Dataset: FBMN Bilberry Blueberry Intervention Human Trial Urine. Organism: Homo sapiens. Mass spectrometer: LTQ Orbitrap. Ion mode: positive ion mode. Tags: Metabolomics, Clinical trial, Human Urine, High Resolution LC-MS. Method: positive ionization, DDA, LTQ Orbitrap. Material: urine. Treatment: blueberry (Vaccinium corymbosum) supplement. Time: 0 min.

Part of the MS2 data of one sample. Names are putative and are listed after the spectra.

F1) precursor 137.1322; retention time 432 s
(51.9367,9%) / (67.0537,15%) [C5H7+] / (68.8884,10%) / (68.8920,9%) / (70.9211,12%) / (81.0694,100%) [C6H9+] /
(95.0850,80%) [C7H11+] / (109.0643,12%) / (109.1001,17%) [C8H13+] / (127.8971,11%) / (127.9291,13%) / (127.9379,11%) /
(127.9626,8%) / (127.9710,10%)
F2) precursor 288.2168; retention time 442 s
(68.8787,6%) / (68.8828,6%) / (68.8949,5%) / (70.9212,6%) / (85.0280,17%) [C4H5O2+] / (127.1109,8%) [C8H15O+] /
(127.9659,7%) / (143.0276,7%) / (178.0707,7%) / (191.1467,8%) / (191.1657,6%) / (199.8342,6%) /
(229.1428,100%) [C12H21O4+] / (262.9196,7%)
F3) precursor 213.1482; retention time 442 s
(68.8878,10%) / (127.9122,11%) / (127.9172,12%) / (127.9572,10%) / (128.0092,10%) / (135.1164,25%) [C10H15+] /
(143.0369,16%) / (177.1275,10%) [C12H17O+] / (191.0736,12%) / (191.1162,18%) / (191.1447,13%) / (191.1730,10%) /
(191.7721,15%) / (195.1372,100%) [C12H19O2+]
F4) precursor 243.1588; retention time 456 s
(70.9213,11%) / (71.0851,25%) [C5H11+] / (85.0279,100%) [C4H5O2+] / (123.1164,15%) [C9H15+] / (127.8916,10%) / (127.9365,13%) /
(127.9993,11%) / (143.0384,15%) / (191.0397,13%) / (191.1121,22%) / (191.1684,17%) / (191.2403,11%) /
(191.7735,14%) / (199.8385,13%)
F5) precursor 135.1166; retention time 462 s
(70.9213,9%) / (76.9197,7%) / (79.0533,8%) [C6H7+] / (93.0694,49%) [C7H9+] / (107.0851,100%) [C8H11+] / (127.8415,11%) /
(127.8533,14%) / (127.8833,7%) / (127.8988,11%) / (127.9084,11%) / (127.9288,7%) / (127.9579,8%) /
(127.9875,8%) / (128.0019,9%)
F6) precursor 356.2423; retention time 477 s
(135.1163,100%) [C10H15+] / (143.0394,13%) / (149.1319,49%) [C11H17+] / (159.1163,33%) [C12H15+] / (177.1268,75%) [C12H17O+] / (191.0038,12%) /
(191.0840,14%) / (191.1502,13%) / (191.7768,14%) / (195.1374,35%) [C12H19O2+] / (232.1170,43%) [C10H18NO5+] / (243.1376,14%) [C16H19O2+] /
(279.1586,70%) [C16H23O4+] / (297.1684,40%) [C16H25O5+]
F7) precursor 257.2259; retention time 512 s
(95.0851,15%) [C7H11+] / (121.1007,27%) [C9H13+] / (127.8877,14%) / (135.1162,57%) [C10H15+] / (143.0286,16%) / (147.1164,91%) [C11H15+] /
(149.1322,55%) [C11H17+] / (161.1321,100%) [C12H17+] / (175.1476,99%) [C13H19+] / (187.1476,23%) [C14H19+] / (189.1633,18%) [C14H21+] / (191.0769,15%) /
(191.0981,15%) / (201.1633,42%) [C15H21+]
F8) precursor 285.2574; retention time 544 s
(68.8819,17%) / (121.1009,22%) [C9H13+] / (127.9153,17%) / (135.1165,29%) [C10H15+] / (147.1156,19%) [C11H15+] / (149.1321,61%) [C11H17+] /
(161.1315,32%) [C12H17+] / (163.1473,21%) [C12H19+] / (175.1476,62%) [C13H19+] / (189.1632,100%) [C14H21+] / (191.0738,20%) / (203.1789,79%) [C15H23+] /
(215.1789,20%) [C16H23+] / (229.1945,31%) [C17H25+]

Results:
F1 (137.1322): The ion is C10H17+.
Ranked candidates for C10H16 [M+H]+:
- Camphene, C=C1C2CCC(C2)C1(C)C 0.07
- sabinene, C=C1CCC2(C(C)C)CC12 0.07
- CC1=CCC(C(C)C)C=C1 0.05
- other 0.81
F2 (288.2168): The ion is C15H30NO4+. Likely class: Fatty Acyls.
F3 (213.1482): The ion is C12H21O3+.
Ranked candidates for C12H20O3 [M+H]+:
- Dihydrojasmonic Acid, CCCCCC1C(=O)CCC1CC(=O)O 0.21
- other 0.79
F4 (243.1588): The ion is C13H23O4+.
F5 (135.1166): The ion is C10H15+. Possibly formed in the source. Estimated probability 1.00.
F6 (356.2423): The ion is C19H34NO5+.
F7 (257.2259): The ion is C19H29+. Estimated probability 0.95.
F8 (285.2574): The ion is C21H33+.
